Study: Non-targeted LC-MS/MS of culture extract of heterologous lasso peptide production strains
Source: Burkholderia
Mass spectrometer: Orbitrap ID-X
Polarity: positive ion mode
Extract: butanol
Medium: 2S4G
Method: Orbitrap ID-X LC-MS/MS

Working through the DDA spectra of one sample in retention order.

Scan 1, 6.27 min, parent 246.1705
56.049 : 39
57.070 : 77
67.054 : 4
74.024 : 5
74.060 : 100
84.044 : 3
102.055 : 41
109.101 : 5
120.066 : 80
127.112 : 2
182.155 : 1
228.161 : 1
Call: The ion is C12H24NO4+. Class: Carboxylic acids and derivatives. Confidence 1.00.
Peak assignments: 56.049: C3H6N+; 57.070: C4H9+; 67.054: C5H7+; 74.024: C2H4NO2+; 74.060: C3H8NO+; 102.055: C4H8NO2+; 109.101: C8H13+; 120.066: C4H10NO3+

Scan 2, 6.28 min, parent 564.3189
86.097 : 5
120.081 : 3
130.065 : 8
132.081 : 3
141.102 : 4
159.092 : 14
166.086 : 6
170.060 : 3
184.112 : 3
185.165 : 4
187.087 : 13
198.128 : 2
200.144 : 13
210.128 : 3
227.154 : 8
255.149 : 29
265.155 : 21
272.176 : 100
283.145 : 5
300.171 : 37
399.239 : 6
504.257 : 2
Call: Likely formula C31H41N5O5 ([M+H]+, ion C31H42N5O5+). Class: Polypeptides. Confidence 1.00.
Peak assignments: 86.097: C5H12N+; 130.065: C9H8N+; 141.102: C7H13N2O+; 159.092: C10H11N2+; 166.086: C9H12NO2+; 185.165: C10H21N2O+; 187.087: C11H11N2O+; 200.144: C14H18N+; 227.154: C15H19N2+; 255.149: C16H19N2O+; 265.155: C14H21N2O3+; 272.176: C16H22N3O+; 283.145: C17H19N2O2+; 300.171: C17H22N3O2+; 399.239: C22H31N4O3+

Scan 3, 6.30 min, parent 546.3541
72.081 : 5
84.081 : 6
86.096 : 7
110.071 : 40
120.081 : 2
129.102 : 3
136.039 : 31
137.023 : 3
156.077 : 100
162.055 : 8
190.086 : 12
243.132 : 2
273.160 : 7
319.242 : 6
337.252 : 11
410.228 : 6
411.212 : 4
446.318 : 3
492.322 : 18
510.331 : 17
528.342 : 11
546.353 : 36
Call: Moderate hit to His-CA, CC(CCC(=O)NC(Cc1c[nH]cn1)C(=O)O)C1CCC2C3C(O)CC4CC(O)CCC4(C)C3CC(O)C12C; C30H47N3O6 as [M+H]+. The formula is firmer than the structure.
Peak assignments: 110.071: C5H8N3+; 156.077: C6H10N3O2+; 319.242: C24H31+; 337.252: C24H33O+; 446.318: C29H40N3O+; 492.322: C30H42N3O3+; 510.331: C30H44N3O4+; 528.342: C30H46N3O5+; 546.353: precursor

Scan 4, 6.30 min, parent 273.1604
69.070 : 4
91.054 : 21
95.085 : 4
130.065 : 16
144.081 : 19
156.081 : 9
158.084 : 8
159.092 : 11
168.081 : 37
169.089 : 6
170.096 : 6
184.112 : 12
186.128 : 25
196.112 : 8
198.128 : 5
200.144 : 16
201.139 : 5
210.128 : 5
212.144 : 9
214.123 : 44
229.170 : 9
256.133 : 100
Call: The ion is C16H21N2O2+. Class: Indoles and derivatives. Confidence 1.00.
Peak assignments: 69.070: C5H9+; 91.054: C7H7+; 95.085: C7H11+; 130.065: C9H8N+; 144.081: C10H10N+; 156.081: C11H10N+; 159.092: C10H11N2+; 168.081: C12H10N+; 170.096: C12H12N+; 184.112: C13H14N+; 186.128: C13H16N+; 196.112: C14H14N+; 198.128: C14H16N+; 200.144: C14H18N+; 201.139: C13H17N2+; 210.128: C15H16N+; 212.144: C15H18N+; 214.123: C14H16NO+; 229.170: C15H21N2+; 256.133: C16H18NO2+

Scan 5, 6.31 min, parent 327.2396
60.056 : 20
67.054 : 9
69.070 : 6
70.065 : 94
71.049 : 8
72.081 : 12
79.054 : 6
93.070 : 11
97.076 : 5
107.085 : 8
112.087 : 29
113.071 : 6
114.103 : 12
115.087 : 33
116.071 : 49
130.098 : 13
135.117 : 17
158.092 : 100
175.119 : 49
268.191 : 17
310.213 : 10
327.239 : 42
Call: Likely formula C16H30N4O3 ([M+H]+, ion C16H31N4O3+). Class: Carboxylic acids and derivatives. Confidence 0.95.
Peak assignments: 67.054: C5H7+; 69.070: C5H9+; 70.065: C4H8N+; 71.049: C4H7O+; 72.081: C4H10N+; 79.054: C6H7+; 93.070: C7H9+; 97.076: C5H9N2+; 107.085: C8H11+; 112.087: C5H10N3+; 113.071: C5H9N2O+; 114.103: C5H12N3+; 115.087: C5H11N2O+; 116.071: C5H10NO2+; 130.098: C5H12N3O+; 135.117: C10H15+; 158.092: C6H12N3O2+; 175.119: C6H15N4O2+; 268.191: C15H26NO3+; 310.213: C16H28N3O3+; 327.239: precursor

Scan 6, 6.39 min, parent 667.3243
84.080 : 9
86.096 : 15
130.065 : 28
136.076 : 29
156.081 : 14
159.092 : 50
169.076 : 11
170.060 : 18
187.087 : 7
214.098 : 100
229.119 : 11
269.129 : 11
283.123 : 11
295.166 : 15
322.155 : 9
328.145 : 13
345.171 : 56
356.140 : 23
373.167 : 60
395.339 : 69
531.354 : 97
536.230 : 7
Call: Likely formula C37H42N6O6 ([M+H]+, ion C37H43N6O6+). Class: Polypeptides. Confidence 0.98.
Structure candidates for C37H42N6O6 [M+H]+, most likely first: CCC(C)C(NC(=O)C(Cc1ccc(O)cc1)NC(=O)C(Cc1c[nH]c2ccccc12)NC(=O)C(N)Cc1c[nH]c2ccccc12)C(=O)O (in silico) (9%); CC(C)CC(NC(=O)C(Cc1ccc(O)cc1)NC(=O)C(Cc1c[nH]c2ccccc12)NC(=O)C(N)Cc1c[nH]c2ccccc12)C(=O)O (in silico) (8%); none of these (83%)
Peak assignments: 84.080: C5H10N+; 86.096: C5H12N+; 130.065: C9H8N+; 136.076: C8H10NO+; 156.081: C11H10N+; 159.092: C10H11N2+; 169.076: C11H9N2+; 170.060: C11H8NO+; 187.087: C11H11N2O+; 214.098: C12H12N3O+; 229.119: C10H17N2O4+; 269.129: C16H17N2O2+; 283.123: C20H15N2+; 322.155: C19H20N3O2+; 328.145: C21H18N3O+; 345.171: C21H21N4O+; 356.140: C22H18N3O2+; 373.167: C22H21N4O2+; 536.230: C31H30N5O4+

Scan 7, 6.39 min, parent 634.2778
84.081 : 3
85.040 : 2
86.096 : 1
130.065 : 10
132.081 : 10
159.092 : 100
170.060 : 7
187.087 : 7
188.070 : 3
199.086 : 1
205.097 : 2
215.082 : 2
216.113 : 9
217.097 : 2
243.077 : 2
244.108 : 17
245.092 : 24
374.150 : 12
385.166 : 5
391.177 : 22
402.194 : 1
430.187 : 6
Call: Likely formula C35H35N7O5 ([M+H]+, ion C35H36N7O5+). Class: Polypeptides. Confidence 1.00.
Peak assignments: 130.065: C9H8N+; 132.081: C9H10N+; 159.092: C10H11N2+; 170.060: C11H8NO+; 187.087: C11H11N2O+; 216.113: C12H14N3O+; 244.108: C13H14N3O2+; 245.092: C13H13N2O3+; 374.150: C22H20N3O3+; 385.166: C23H21N4O2+; 391.177: C22H23N4O3+; 430.187: C24H24N5O3+

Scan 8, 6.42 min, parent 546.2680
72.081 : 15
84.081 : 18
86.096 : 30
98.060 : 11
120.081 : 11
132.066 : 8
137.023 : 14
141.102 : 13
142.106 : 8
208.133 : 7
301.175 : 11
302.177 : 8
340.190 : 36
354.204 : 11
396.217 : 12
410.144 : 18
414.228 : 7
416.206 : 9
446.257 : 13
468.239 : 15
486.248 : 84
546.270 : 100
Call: Likely formula C27H41NO9 ([M+Na]+, ion C27H41NNaO9+). Confidence 0.99.
Structure candidates for C27H41NO9 [M+Na]+, most likely first: CC(=O)OC(C)C=CC(=O)NC1CC(C)C(CC=C(C)C=CC2OC(C)(O)C(O)C3(CO3)C2O)OC1C (30%); CC(=O)OC(C)C=CC(=O)NC1CC(C)C(CC=C(C)C=CC2OC(C)(O)CC3(CO3)C2O)OC1CO (in silico) (3%); none of these (67%)
Peak assignments: 72.081: C4H10N+; 84.081: C5H10N+; 86.096: C5H12N+; 98.060: C5H8NO+; 120.081: C8H10N+; 132.066: C5H10NO3+; 137.023: C7H5O3+; 208.133: C12H18NO2+; 354.204: C20H29NNaO3+; 396.217: C24H30NO4+; 410.144: C19H24NO9+; 414.228: C24H32NO5+; 416.206: C23H30NO6+; 468.239: C27H34NO6+; 486.248: C27H36NO7+; 546.270: precursor

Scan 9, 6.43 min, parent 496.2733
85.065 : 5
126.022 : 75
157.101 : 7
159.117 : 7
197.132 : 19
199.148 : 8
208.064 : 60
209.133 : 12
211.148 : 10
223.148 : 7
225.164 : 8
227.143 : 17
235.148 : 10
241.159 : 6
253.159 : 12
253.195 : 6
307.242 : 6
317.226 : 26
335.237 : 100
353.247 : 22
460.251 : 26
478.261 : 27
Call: The ion is C26H42NO6S+. Class: Steroids and steroid derivatives. Confidence 1.00.
Peak assignments: 85.065: C5H9O+; 126.022: C2H8NO3S+; 157.101: C12H13+; 159.117: C12H15+; 197.132: C15H17+; 199.148: C15H19+; 208.064: C7H14NO4S+; 209.133: C16H17+; 211.148: C16H19+; 223.148: C17H19+; 225.164: C17H21+; 227.143: C16H19O+; 235.148: C18H19+; 241.159: C17H21O+; 253.159: C18H21O+; 253.195: C19H25+; 307.242: C23H31+; 317.226: C24H29+; 335.237: C24H31O+; 353.247: C24H33O2+; 460.251: C26H38NO4S+; 478.261: C26H40NO5S+

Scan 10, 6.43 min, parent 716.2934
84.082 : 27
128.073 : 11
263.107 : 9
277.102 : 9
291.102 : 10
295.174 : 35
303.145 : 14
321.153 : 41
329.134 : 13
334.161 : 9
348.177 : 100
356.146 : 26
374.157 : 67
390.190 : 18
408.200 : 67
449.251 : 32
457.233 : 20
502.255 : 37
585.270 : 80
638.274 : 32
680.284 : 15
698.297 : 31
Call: Unknown.

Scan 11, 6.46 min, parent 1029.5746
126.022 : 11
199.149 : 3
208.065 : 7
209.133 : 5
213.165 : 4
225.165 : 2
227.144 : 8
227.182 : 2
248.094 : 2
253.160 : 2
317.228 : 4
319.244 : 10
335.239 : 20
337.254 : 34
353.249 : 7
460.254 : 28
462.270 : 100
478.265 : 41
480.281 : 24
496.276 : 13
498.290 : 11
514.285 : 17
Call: No annotation.

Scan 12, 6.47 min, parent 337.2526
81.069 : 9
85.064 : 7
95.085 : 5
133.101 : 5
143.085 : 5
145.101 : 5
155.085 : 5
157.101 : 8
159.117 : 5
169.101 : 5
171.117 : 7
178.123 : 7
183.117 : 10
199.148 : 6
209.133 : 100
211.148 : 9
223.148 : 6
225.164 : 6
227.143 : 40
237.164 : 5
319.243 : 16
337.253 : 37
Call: Tentative composition C24H33O+. Confidence 0.84.
Peak assignments: 81.069: C6H9+; 85.064: C5H9O+; 95.085: C7H11+; 133.101: C10H13+; 143.085: C11H11+; 145.101: C11H13+; 155.085: C12H11+; 157.101: C12H13+; 159.117: C12H15+; 169.101: C13H13+; 171.117: C13H15+; 183.117: C14H15+; 199.148: C15H19+; 209.133: C16H17+; 211.148: C16H19+; 223.148: C17H19+; 225.164: C17H21+; 227.143: C16H19O+; 237.164: C18H21+; 319.243: C24H31+; 337.253: precursor
